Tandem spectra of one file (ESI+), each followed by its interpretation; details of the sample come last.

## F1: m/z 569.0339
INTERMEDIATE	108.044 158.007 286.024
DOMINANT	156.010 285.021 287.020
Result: Ion formula C20H19Cl2N8O4S2+; adduct and structure open. Estimated probability 0.99. Eluted at 137 s.
Peak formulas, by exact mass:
108.044 C6H6NO+

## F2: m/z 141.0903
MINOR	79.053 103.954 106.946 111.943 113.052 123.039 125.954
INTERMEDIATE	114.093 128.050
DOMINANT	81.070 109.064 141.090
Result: Ion formula C8H13O2+; adduct and structure open. Estimated probability 0.96. Eluted at 276 s.
Peak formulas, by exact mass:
141.090 precursor
109.064 C7H9O+ (loss of CH4O)
81.070 C6H9+ (loss of C2H4O2)
79.053 C6H7+ (loss of C2H6O2)
Ranked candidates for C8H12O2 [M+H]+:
methyl 5-methylcyclopentene-1-carboxylate, COC(=O)C1=CCCC1C: 10%
methyl spiro[2.3]hexane-6-carboxylate, COC(=O)C1CCC12CC2: 9%
methyl 3-methylcyclopentene-1-carboxylate, COC(=O)C1=CC(C)CC1: 7%
none of these: 74%

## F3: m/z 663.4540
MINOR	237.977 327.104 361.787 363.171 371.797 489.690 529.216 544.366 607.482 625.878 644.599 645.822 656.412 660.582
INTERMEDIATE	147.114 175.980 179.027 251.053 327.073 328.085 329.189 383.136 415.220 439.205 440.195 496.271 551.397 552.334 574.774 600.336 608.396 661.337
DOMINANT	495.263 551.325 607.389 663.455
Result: Level 3: C42H63O4P | [M+H]+ | Tris(2,4-di-tert-butylphenyl)phosphate or isomer | CC(C)(C)c1ccc(OP(=O)(Oc2ccc(C(C)(C)C)cc2C(C)(C)C)Oc2ccc(C(C)(C)C)cc2C(C)(C)C)c(C(C)(C)C)c1. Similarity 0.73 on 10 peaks. Eluted at 676 s.
Peak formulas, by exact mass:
663.455 precursor
607.389 C38H56O4P+ (loss of C4H8)
551.325 C34H48O4P+
495.263 C30H40O4P+
439.205 C26H32O4P+
383.136 C22H24O4P+

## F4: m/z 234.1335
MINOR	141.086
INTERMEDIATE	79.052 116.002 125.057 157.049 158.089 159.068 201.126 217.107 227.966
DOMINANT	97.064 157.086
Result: C10H20NO5+; most likely C10H16O5 as [M+NH4]+. No structure assigned. Estimated probability 0.95. Eluted at 173 s.
Peak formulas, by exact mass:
217.107 C10H17O5+ (loss of NH3)
157.086 C8H13O3+ (loss of C2H7NO2)
157.049 C7H9O4+ (loss of C3H11NO)
97.064 C6H9O+

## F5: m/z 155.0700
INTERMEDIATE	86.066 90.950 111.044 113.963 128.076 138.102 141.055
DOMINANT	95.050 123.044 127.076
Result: Ion formula C8H11O3+; adduct and structure open. Estimated probability 0.99. Eluted at 278 s.
Peak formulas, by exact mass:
141.055 C7H9O3+ (loss of CH2)
127.076 C7H11O2+ (loss of CO)
123.044 C7H7O2+ (loss of CH4O)
111.044 C6H7O2+ (loss of C2H4O)
95.050 C6H7O+ (loss of C2H4O2)

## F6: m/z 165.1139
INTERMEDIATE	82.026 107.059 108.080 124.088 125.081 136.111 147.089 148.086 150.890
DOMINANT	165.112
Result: Ion formula C8H13N4+; adduct and structure open. Estimated probability 1.00. Eluted at 878 s.
Peak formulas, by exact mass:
165.112 precursor
148.086 C8H10N3+ (loss of NH3)
125.081 C5H9N4+ (loss of C3H4)
124.088 C6H10N3+ (loss of C2H3N)
108.080 C7H10N+ (loss of CH3N3)
107.059 C6H7N2+ (loss of C2H6N2)

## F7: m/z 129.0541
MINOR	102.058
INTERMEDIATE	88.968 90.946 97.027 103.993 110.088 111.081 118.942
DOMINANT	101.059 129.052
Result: C6H9O3+; most likely C6H8O3 as [M+H]+. No structure assigned. Estimated probability 0.96. Eluted at 139 s.
Peak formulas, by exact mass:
101.059 C5H9O2+ (loss of CO)
Ranked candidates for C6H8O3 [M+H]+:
Furaneol, CC1=C(O)C(=O)C(C)O1: 35%
3-oxopent-1-enyl formate, CCC(=O)C=COC=O: 4%
5-hydroxy-3,4-dimethyl-3H-furan-2-one, CC1=C(O)OC(=O)C1C: 4%
none of these: 57%

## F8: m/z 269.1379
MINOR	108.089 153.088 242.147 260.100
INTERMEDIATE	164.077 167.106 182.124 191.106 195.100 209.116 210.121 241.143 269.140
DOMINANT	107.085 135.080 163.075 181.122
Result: Ion formula C14H21O5+; adduct and structure open. Estimated probability 1.00. Eluted at 343 s.
Peak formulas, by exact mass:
269.140 precursor
241.143 C13H21O4+ (loss of CO)
209.116 C12H17O3+ (loss of C2H4O2)
195.100 C11H15O3+ (loss of C3H6O2)
191.106 C12H15O2+ (loss of C2H6O3)
181.122 C11H17O2+ (loss of C3H4O3)
167.106 C10H15O2+
163.075 C10H11O2+
135.080 C9H11O+
107.085 C8H11+

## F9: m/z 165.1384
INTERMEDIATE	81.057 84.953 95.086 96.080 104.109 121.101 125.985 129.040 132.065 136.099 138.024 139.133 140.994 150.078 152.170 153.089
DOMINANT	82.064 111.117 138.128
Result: C10H17N2+; most likely C10H16N2 as [M+H]+. No structure assigned. Estimated probability 0.93. Eluted at 268 s.
Peak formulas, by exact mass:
138.128 C9H16N+ (loss of HCN)
121.101 C9H13+ (loss of CH4N2)
111.117 C8H15+ (loss of C2H2N2)
96.080 C6H10N+ (loss of C4H7N)
95.086 C7H11+ (loss of C3H6N2)
82.064 C5H8N+ (loss of C5H9N)
Ranked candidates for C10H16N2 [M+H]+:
2,5-diisocyano-2,5-dimethylhexane, [C-]#[N+]C(C)(C)CCC(C)(C)[N+]#[C-]: 30%
1,8-diisocyanooctane, [C-]#[N+]CCCCCCCC[N+]#[C-]: 15%
2,2,5,5-tetramethylhexanedinitrile, CC(C)(C#N)CCC(C)(C)C#N: 11%
2,5-diisocyano-2,4-dimethylhexane, [C-]#[N+]C(C)C(C)CC(C)(C)[N+]#[C-]: 5%
none of these: 39%

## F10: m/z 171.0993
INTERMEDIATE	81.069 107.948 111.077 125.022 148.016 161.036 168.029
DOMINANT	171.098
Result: Unassigned. Eluted at 325 s.

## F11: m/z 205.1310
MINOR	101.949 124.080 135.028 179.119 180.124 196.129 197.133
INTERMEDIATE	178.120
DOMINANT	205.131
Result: Ion formula C10H18N2NaO+; adduct and structure open. Estimated probability 0.94. Eluted at 178 s.
Peak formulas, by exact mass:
205.131 precursor
178.120 C9H17NNaO+ (loss of HCN)

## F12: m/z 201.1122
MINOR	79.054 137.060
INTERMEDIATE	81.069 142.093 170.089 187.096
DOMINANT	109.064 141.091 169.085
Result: C10H17O4+; most likely C10H16O4 as [M+H]+. No structure assigned. Estimated probability 0.99. Eluted at 274 s.
Peak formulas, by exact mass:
187.096 C9H15O4+ (loss of CH2)
169.085 C9H13O3+ (loss of CH4O)
141.091 C8H13O2+ (loss of C2H4O2)
109.064 C7H9O+ (loss of C3H8O3)
81.069 C6H9+
Ranked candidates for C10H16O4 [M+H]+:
dimethyl cyclohexanedicarboxylate, COC(=O)C1CCC(C(=O)OC)CC1: 21%
dimethyl cyclohexane-1,1-dicarboxylate, COC(=O)C1(C(=O)OC)CCCCC1: 8%
dimethyl (1R,2R)-cyclohexane-1,2-dicarboxylate, COC(=O)C1CCCCC1C(=O)OC: 4%
dimethyl 3-methylcyclopentane-1,1-dicarboxylate, COC(=O)C1(C(=O)OC)CCC(C)C1: 4%
none of these: 63%

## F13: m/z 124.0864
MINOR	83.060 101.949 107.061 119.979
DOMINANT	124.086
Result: Ion formula C6H10N3+; adduct and structure open. Estimated probability 1.00. Eluted at 736 s.
Peak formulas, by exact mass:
124.086 precursor
107.061 C6H7N2+ (loss of NH3)
83.060 C4H7N2+ (loss of C2H3N)

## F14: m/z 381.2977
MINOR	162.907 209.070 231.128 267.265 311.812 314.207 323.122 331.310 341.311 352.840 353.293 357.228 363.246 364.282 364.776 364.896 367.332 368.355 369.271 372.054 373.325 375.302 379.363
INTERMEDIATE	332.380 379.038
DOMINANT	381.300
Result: No annotation. Eluted at 628 s.

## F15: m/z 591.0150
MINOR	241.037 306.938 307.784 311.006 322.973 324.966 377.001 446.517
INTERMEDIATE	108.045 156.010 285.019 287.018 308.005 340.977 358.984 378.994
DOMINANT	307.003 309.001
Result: Ion formula C20H18Cl2N8NaO4S2+; adduct and structure open. Estimated probability 0.97. Eluted at 137 s.
Peak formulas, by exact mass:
108.045 C6H6NO+

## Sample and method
Acquired on: maXis 4G
Run type: blank
Dataset: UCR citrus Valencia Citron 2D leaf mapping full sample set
